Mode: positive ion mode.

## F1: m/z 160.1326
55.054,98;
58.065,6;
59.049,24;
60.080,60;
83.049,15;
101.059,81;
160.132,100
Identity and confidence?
Ion formula C8H18NO2+; adduct and structure open. May be an in-source fragment. (p = 1.00). Eluted at 317 s. Collision energy 35.

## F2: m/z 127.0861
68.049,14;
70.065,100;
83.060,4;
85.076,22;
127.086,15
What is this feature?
Ion formula C6H11N2O+; adduct and structure open. (p = 1.00). Eluted at 319 s. Collision energy 35.

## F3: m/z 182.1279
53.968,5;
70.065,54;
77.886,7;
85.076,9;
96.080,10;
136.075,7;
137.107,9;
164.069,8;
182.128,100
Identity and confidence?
Ion formula C9H16N3O+; adduct and structure open. (p = 0.97). Eluted at 320 s. Collision energy 35.

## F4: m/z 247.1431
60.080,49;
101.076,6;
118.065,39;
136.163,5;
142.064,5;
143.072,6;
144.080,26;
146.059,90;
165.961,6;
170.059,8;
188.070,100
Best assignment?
C14H18N2O2, seen as [M+H]+. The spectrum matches Hypaphorine, C[N+](C)(C)C(Cc1c[nH]c2ccccc12)C(=O)[O-] (MSI level 2). Stereochemistry is not determined. Eluted at 321 s. Collision energy 35.

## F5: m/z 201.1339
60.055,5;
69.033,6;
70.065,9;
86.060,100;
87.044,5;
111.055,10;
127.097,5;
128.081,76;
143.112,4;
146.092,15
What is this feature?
Ion formula C8H17N4O2+; adduct and structure open. (p = 0.99). Eluted at 322 s. Collision energy 35.

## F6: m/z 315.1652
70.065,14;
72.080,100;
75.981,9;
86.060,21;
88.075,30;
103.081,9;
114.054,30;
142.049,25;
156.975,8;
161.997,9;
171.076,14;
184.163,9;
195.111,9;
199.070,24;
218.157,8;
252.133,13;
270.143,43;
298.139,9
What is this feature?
Ion formula C13H23N4O5+; adduct and structure open. (p = 0.99). Eluted at 322 s. Collision energy 35.

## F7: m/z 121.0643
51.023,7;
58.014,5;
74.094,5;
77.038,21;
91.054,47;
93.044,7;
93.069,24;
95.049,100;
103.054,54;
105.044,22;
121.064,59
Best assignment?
Ion formula C8H9O+; adduct and structure open. (p = 1.00). Eluted at 323 s. Collision energy 35.

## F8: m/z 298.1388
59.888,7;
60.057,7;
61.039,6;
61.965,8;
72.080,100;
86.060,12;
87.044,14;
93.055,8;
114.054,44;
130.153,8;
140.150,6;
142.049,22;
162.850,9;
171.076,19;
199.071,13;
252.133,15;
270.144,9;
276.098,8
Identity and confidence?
Ion formula C13H20N3O5+; adduct and structure open. (p = 0.97). Eluted at 325 s. Collision energy 35.

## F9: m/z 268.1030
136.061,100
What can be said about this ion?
Ion formula C10H14N5O4+; adduct and structure open. (p = 0.97). Eluted at 326 s. Collision energy 35.
Structure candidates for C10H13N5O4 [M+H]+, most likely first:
  2-(hydroxymethyl)-5-(2-imino-1H-purin-9-yl)oxolane-3,4-diol, N=c1nc2c(c[nH]1)ncn2C1OC(CO)C(O)C1O, p=0.26
  Adenosine, Nc1ncnc2c1ncn2C1OC(CO)C(O)C1O, p=0.09
  Nc1nncc2c1ncn2C1OC(CO)C(O)C1O, p=0.05
  2-(6-aminopurin-9-yl)-5-methoxyoxolane-3,4-diol, COC1OC(n2cnc3c(N)ncnc32)C(O)C1O, p=0.03
  none of these, p=0.57

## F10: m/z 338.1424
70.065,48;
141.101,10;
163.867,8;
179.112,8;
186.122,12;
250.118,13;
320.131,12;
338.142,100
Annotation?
Ion formula C12H21N5NaO5+; adduct and structure open. This ion alone may not settle the call. (p = 0.91). Eluted at 333 s. Collision energy 35.

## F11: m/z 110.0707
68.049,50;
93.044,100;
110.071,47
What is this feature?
C5H8N3+; most likely C5H7N3 as [M+H]+. No structure assigned. (p = 0.99). Eluted at 334 s. Collision energy 35.
Structure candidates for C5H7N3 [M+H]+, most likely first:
  Brunfelsamidine (Pyrrole-3-carboxamidine), NC(N)=C1C=CN=C1, p=0.15
  5-imino-4-methylpyrrol-2-amine, CC1=CC(N)=NC1=N, p=0.04
  pyrrole-1-carboximidamide, N=C(N)n1cccc1, p=0.03
  none of these, p=0.78

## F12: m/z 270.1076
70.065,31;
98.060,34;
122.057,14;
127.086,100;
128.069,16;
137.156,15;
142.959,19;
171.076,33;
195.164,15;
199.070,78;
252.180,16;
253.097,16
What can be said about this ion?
Tentative composition C11H16N3O5+. (p = 0.79). Eluted at 335 s. Collision energy 35.

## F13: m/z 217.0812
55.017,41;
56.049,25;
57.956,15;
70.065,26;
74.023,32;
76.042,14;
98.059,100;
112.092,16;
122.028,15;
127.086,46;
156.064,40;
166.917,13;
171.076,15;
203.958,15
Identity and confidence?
Ion formula C8H13N2O5+; adduct and structure open. (p = 0.99). Eluted at 338 s. Collision energy 35.

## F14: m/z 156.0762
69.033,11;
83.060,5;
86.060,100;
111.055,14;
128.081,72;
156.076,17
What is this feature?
Ion formula C6H10N3O2+; adduct and structure open. (p = 1.00). Eluted at 342 s. Collision energy 35.

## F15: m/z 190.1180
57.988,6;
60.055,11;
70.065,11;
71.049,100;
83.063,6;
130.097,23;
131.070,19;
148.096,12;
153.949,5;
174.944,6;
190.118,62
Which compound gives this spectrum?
C7H16N3O3+; most likely C7H15N3O3 as [M+H]+. No structure assigned. (p = 0.98). Eluted at 346 s. Collision energy 35.
Structure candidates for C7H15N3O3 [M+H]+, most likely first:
  COC(=O)C(O)CCCNC(=N)N (in silico), p=0.15
  CC(=O)OC(CO)CCNC(=N)N (in silico), p=0.03
  none of these, p=0.82

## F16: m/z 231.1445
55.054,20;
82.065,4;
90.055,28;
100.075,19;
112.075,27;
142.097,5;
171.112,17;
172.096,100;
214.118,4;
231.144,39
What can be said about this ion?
C9H19N4O3+; most likely C9H18N4O3 as [M+H]+. No structure assigned. Likely class: Carboxylic acids and derivatives. (p = 0.99). Eluted at 346 s. Collision energy 35.
Structure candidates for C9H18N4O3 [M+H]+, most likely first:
  COC(=O)CNC(=O)CCCCN=C(N)N (in silico), p=0.09
  NC(N)=NCCCCC(=O)NCCC(=O)O (in silico), p=0.08
  none of these, p=0.83

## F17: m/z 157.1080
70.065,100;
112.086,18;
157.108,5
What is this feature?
Ion formula C6H13N4O+; adduct and structure open. Likely class: Carboxylic acids and derivatives. (p = 1.00). Eluted at 346 s. Collision energy 35.
Structure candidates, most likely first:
  Arginine, NC(N)=NCCCC(N)C(=O)O as [M+H-H2O]+, p=0.30
  1-carbamimidoylpyrrolidine-2-carboxamide, N=C(N)N1CCCC1C(N)=O as [M+H]+, p=0.08
  2-(2-oxopiperidin-3-yl)guanidine, NC(N)=NC1CCCNC1=O as [M+H]+, p=0.06
  3-amino-2-oxopiperidine-1-carboximidamide, N=C(N)N1CCCC(N)C1=O as [M+H]+, p=0.05
  none of these, p=0.51

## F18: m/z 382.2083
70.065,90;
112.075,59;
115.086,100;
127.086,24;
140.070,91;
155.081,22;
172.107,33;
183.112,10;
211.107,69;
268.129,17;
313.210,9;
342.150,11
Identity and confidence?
C17H28N5O5+; most likely C17H27N5O5 as [M+H]+. No structure assigned. (p = 0.96). Eluted at 346 s. Collision energy 35.
Structure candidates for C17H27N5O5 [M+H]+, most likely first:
  CC(=O)N1CCCC1C(=O)NC(C)C(=O)NCC(=O)N1CCCC1C(N)=O (in silico), p=0.19
  none of these, p=0.81

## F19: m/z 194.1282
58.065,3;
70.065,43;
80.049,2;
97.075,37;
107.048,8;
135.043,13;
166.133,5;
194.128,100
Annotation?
Ion formula C10H16N3O+; adduct and structure open. (p = 0.95). Eluted at 347 s. Collision energy 35.

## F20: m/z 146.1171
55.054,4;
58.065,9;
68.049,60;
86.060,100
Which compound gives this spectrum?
Ion formula C7H16NO2+; adduct and structure open. (p = 1.00). Eluted at 348 s. Collision energy 35.

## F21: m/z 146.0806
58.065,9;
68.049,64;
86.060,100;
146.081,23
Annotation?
C6H12NO3+; most likely C6H11NO3 as [M+H]+. No structure assigned. (p = 0.99). Eluted at 349 s. Collision energy 35.
Structure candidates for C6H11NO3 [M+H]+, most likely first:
  COC(=O)C1CC(O)CN1, p=0.43
  none of these, p=0.57

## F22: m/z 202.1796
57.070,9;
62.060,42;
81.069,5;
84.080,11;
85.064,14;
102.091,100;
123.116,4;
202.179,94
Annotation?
[M+H]+, C11H23NO2, CC1(C)CC(O)CC(C)(C)N1CCO, 4-Hydroxy-1-(2-hydroxyethyl)-2,2,6,6-tetramethylpiperidine [level 2]. Eluted at 350 s. Collision energy 35.

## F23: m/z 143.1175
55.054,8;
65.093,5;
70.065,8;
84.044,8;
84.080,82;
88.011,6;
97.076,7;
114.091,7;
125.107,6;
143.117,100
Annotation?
C7H15N2O+; most likely C7H14N2O as [M+H]+. No structure assigned. (p = 0.93). Eluted at 351 s. Collision energy 35.

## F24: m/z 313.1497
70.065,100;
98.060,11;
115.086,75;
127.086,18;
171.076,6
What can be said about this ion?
C13H21N4O5+; most likely C13H20N4O5 as [M+H]+. No structure assigned. (p = 0.92). Eluted at 353 s. Collision energy 35.

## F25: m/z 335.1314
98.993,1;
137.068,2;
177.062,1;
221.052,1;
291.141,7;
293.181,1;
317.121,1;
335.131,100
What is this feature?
C13H20N4NaO5+; most likely C13H20N4O5 as [M+Na]+. No structure assigned. (p = 0.96). Eluted at 354 s. Collision energy 35.

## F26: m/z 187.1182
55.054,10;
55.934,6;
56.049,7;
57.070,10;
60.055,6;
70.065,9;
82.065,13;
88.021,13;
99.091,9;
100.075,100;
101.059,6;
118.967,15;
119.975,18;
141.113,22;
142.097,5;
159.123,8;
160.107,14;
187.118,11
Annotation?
Ion formula C7H15N4O2+; adduct and structure open. (p = 0.95). Eluted at 355 s. Collision energy 35.

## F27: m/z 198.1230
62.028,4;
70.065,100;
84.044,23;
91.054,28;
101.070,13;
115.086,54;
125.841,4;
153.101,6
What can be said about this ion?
Ion formula C9H16N3O2+; adduct and structure open. (p = 0.99). Eluted at 355 s. Collision energy 35.

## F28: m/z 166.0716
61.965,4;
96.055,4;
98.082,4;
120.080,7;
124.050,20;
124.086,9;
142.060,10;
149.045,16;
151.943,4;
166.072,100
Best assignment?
C6H8N5O+; most likely C6H7N5O as [M+H]+. No structure assigned. (p = 0.96). Eluted at 356 s. Collision energy 35.
Structure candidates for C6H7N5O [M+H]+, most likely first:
  7-MeG, Cn1cnc2nc(N)nc(O)c21, p=0.48
  9-Methylguanine, Cn1cnc2c(O)nc(N)nc21, p=0.09
  none of these, p=0.43

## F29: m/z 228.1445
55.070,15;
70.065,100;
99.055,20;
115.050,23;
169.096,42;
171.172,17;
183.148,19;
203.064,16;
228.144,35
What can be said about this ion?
Ion formula C9H18N5O2+; adduct and structure open. This ion alone may not settle the call. (p = 0.93). Eluted at 356 s. Collision energy 35.

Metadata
Organism: Homo sapiens
Mass spectrometer: Obitrap ID-X Tribrid
Study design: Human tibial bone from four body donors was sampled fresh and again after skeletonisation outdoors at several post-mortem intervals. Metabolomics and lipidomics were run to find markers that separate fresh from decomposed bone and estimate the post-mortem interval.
Sample metadata: decomposition stage: Fresh; method: HILIC, positive ESI, metabolomics; clinical group: deceased body donor; time: 2-10 days (fresh, pre-placement); material: tibial bone
Project: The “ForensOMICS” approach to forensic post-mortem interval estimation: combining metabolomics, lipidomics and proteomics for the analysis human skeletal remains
